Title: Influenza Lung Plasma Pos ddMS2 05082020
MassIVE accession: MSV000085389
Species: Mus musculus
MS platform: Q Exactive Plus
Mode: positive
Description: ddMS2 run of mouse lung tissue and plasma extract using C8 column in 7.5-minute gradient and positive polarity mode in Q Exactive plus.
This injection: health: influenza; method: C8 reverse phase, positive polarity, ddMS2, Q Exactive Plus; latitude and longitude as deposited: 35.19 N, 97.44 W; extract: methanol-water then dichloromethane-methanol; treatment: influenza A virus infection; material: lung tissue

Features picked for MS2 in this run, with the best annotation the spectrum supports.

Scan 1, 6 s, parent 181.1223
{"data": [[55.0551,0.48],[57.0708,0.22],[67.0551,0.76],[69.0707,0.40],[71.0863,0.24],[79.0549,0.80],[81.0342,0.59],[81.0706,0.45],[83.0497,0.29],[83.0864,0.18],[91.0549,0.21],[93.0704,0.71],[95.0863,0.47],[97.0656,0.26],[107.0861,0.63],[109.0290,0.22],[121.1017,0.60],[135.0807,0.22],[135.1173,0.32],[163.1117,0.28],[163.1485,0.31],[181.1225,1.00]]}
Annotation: The ion is C11H17O2+. Estimated probability 0.99.

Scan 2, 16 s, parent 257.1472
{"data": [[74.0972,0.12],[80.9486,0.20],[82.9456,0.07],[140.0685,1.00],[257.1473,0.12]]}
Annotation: The ion is C10H22N2NaO4+. Class: Carboxylic acids and derivatives. Estimated probability 0.96.

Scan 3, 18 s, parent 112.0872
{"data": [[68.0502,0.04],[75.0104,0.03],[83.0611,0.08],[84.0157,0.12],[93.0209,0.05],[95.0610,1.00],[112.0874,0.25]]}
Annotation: Best structure, with high confidence: Histamine, NCCc1c[nH]cn1 (C5H9N3, [M+H]+). Class: Organonitrogen compounds. Estimated probability 0.95.
Structure candidates for C5H9N3 [M+H]+, most likely first: Histamine, NCCc1c[nH]cn1 0.95; not listed 0.05

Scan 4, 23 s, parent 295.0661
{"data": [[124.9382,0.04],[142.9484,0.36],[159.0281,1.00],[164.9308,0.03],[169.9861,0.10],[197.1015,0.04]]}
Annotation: Unassigned.

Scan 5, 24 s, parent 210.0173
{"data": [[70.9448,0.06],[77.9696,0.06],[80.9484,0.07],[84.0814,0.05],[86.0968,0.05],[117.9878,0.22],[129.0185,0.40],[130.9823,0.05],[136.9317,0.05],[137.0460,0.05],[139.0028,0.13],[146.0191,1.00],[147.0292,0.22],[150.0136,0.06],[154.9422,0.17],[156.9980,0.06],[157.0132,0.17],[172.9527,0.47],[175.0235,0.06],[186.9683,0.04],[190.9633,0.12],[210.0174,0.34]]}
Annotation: Unknown.

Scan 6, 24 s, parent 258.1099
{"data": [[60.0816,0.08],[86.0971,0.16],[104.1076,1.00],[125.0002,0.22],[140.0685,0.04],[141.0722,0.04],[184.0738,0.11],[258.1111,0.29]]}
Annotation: Unassigned.

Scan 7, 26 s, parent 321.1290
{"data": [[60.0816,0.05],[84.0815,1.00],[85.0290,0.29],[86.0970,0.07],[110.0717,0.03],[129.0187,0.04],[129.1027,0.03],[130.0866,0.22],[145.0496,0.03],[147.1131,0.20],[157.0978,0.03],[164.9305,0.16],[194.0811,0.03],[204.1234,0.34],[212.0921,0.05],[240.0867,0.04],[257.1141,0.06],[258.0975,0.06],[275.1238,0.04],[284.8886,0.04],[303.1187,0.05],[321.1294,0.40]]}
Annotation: Likely formula C12H20N2O8 ([M+H]+, ion C12H21N2O8+). Class: Carboxylic acids and derivatives. Estimated probability 1.00.
Structure candidates for C12H20N2O8 [M+H]+, most likely first: NC(CCCCNC(=O)C(O)(CC(=O)O)CC(=O)O)C(=O)O 0.18; NCCCCC(NC(=O)C(O)(CC(=O)O)CC(=O)O)C(=O)O (in silico) 0.04; NCCCCC(N)C(=O)OC(=O)CC(O)(CC(=O)O)C(=O)O 0.04; not listed 0.74

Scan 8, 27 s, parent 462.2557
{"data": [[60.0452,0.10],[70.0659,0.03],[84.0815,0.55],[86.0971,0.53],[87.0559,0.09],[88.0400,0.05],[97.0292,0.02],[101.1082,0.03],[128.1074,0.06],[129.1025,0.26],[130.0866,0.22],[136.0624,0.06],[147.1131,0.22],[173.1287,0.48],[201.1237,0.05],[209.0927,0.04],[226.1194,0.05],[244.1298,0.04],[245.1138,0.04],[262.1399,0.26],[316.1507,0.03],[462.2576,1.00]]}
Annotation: Likely formula C19H35N5O8 ([M+H]+, ion C19H36N5O8+). Class: Polypeptides. Estimated probability 0.99.
Structure candidates for C19H35N5O8 [M+H]+, most likely first: CC(C)CC(NC(=O)C(N)CO)C(=O)NC(CC(=O)O)C(=O)NC(CCCCN)C(=O)O (in silico) 0.08; CCC(C)C(NC(=O)C(N)CO)C(=O)NC(CC(=O)O)C(=O)NC(CCCCN)C(=O)O (in silico) 0.05; not listed 0.87

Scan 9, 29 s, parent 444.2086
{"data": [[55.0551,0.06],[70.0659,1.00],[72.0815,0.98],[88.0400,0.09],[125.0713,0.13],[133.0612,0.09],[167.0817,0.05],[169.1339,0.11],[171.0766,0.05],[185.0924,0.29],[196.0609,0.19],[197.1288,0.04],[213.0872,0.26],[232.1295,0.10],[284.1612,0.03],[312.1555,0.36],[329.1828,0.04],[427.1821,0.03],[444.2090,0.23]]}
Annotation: Likely formula C18H29N5O8 ([M+H]+, ion C18H30N5O8+). Class: Polypeptides. Estimated probability 0.99.
Structure candidates for C18H29N5O8 [M+H]+, most likely first: CC(C)C(NC(=O)C1CCCN1C(=O)C(N)CC(=O)O)C(=O)NC(CC(N)=O)C(=O)O (in silico) 0.18; not listed 0.82

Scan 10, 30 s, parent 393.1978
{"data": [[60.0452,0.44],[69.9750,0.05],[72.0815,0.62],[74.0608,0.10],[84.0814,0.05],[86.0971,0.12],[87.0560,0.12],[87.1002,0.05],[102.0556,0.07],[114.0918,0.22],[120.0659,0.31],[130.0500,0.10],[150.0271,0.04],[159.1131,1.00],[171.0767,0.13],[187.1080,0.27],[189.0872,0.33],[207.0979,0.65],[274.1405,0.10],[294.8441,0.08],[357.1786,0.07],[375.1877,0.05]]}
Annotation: Likely formula C15H28N4O8 ([M+H]+, ion C15H29N4O8+). Class: Polypeptides. Estimated probability 0.99.
Structure candidates for C15H28N4O8 [M+H]+, most likely first: CC(C)C(NC(=O)C(N)CO)C(=O)NC(CO)C(=O)NC(C(=O)O)C(C)O (in silico) 0.18; not listed 0.82

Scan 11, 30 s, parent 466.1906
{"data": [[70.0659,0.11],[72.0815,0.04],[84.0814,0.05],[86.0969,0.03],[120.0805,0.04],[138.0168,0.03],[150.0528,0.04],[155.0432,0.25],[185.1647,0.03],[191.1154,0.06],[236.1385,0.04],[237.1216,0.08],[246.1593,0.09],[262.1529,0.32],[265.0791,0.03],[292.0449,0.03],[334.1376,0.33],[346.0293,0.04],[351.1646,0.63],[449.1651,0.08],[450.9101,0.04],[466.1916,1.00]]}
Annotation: Likely formula C18H29N5O8 ([M+Na]+, ion C18H29N5NaO8+). Estimated probability 0.98.
Structure candidates for C18H29N5O8 [M+Na]+, most likely first: CC(C)C(NC(=O)C1CCCN1C(=O)C(N)CC(=O)O)C(=O)NC(CC(N)=O)C(=O)O (in silico) 0.06; CC(C)C(NC(=O)C1CCCN1)C(=O)NC(CC(=O)O)C(=O)NC(CC(N)=O)C(=O)O (in silico) 0.04; not listed 0.90

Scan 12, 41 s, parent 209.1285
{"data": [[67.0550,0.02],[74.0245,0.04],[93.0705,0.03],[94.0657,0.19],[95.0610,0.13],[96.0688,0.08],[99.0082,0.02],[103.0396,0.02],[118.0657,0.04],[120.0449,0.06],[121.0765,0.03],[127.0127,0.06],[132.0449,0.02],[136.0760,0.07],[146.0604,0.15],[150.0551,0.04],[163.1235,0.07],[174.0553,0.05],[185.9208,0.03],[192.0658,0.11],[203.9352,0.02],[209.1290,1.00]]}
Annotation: The ion is C11H17N2O2+. Estimated probability 1.00.

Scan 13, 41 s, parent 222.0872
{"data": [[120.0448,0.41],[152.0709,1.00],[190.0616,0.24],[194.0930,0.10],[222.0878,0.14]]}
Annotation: Likely formula C10H11N3O3 ([M+H]+, ion C10H12N3O3+). Estimated probability 0.70.

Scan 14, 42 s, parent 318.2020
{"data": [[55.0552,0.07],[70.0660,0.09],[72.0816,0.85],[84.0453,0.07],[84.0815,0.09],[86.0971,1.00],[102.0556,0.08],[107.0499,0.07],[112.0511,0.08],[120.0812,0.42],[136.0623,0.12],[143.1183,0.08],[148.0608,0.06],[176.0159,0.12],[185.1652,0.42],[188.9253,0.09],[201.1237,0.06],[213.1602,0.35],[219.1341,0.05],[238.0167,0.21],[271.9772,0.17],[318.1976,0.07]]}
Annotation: Likely formula C14H27N3O5 ([M+H]+, ion C14H28N3O5+). Class: Polypeptides. Estimated probability 0.95.
Structure candidates for C14H27N3O5 [M+H]+, most likely first: Val-Ile-Ser, CCC(C)C(NC(=O)C(N)C(C)C)C(=O)NC(CO)C(=O)O 0.13; Val-Leu-Ser, CC(C)CC(NC(=O)C(N)C(C)C)C(=O)NC(CO)C(=O)O 0.06; Ile-Val-Ser, CCC(C)C(N)C(=O)NC(C(=O)NC(CO)C(=O)O)C(C)C 0.06; Leu-Val-Ser, CC(C)CC(N)C(=O)NC(C(=O)NC(CO)C(=O)O)C(C)C 0.03; not listed 0.72

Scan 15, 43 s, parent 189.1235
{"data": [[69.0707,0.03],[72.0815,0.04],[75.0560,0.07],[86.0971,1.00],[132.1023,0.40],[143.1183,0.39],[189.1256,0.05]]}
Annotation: Likely formula C8H16N2O3 ([M+H]+, ion C8H17N2O3+). Class: Carboxylic acids and derivatives. Estimated probability 0.96.
Structure candidates for C8H16N2O3 [M+H]+, most likely first: Gly-Ile, CCC(C)C(NC(=O)CN)C(=O)O 0.15; Gly-Leu, CC(C)CC(NC(=O)CN)C(=O)O 0.12; not listed 0.73

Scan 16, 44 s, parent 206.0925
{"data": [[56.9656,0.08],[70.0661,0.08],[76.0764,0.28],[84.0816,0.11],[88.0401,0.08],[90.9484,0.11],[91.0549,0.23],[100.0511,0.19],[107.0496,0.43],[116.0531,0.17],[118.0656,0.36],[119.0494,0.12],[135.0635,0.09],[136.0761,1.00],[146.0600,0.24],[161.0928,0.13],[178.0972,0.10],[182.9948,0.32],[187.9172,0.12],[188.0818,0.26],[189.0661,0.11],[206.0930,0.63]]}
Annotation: Formula only (level 4): C10H11N3O2, [M+H]+.

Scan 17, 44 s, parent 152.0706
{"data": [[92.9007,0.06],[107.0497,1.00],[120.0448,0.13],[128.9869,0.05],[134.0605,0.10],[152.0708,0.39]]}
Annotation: The ion is C8H10NO2+. Estimated probability 1.00.

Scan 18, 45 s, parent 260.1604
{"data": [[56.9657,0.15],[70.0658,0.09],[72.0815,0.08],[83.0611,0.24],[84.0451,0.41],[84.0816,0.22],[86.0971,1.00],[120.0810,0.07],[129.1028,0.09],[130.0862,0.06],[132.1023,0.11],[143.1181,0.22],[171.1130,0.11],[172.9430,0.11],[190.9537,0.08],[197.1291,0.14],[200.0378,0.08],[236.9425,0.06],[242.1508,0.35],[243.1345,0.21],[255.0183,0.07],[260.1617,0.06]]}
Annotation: Likely formula C11H21N3O4 ([M+H]+, ion C11H22N3O4+). Class: Carboxylic acids and derivatives. Estimated probability 0.95.
Structure candidates for C11H21N3O4 [M+H]+, most likely first: Gln-Ile, CCC(C)C(NC(=O)C(N)CCC(N)=O)C(=O)O 0.13; Gln-Leu, CC(C)CC(NC(=O)C(N)CCC(N)=O)C(=O)O 0.04; not listed 0.83

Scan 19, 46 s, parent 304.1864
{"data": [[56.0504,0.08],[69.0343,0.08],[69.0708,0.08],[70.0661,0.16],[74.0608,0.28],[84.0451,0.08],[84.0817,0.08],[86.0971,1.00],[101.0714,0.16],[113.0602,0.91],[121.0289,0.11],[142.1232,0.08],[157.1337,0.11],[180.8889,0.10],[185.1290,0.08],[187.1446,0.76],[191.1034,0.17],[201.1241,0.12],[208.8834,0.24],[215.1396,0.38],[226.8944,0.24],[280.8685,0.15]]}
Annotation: Likely formula C13H25N3O5 ([M+H]+, ion C13H26N3O5+). Class: Polypeptides. Estimated probability 0.95.

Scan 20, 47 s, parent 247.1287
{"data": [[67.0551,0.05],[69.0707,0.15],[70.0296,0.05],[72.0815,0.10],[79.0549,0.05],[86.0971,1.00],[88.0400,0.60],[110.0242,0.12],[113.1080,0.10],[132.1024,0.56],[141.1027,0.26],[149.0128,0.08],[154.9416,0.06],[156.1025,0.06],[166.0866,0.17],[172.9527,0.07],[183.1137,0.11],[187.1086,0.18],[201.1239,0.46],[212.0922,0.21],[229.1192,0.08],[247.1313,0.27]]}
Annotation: Level 3: C10H18N2O5 | [M+H]+ | aspartylleucine or isomer | CC(C)CC(NC(=O)C(N)CC(=O)O)C(=O)O. Belongs to Organic acids and derivatives > Carboxylic acids and derivatives.
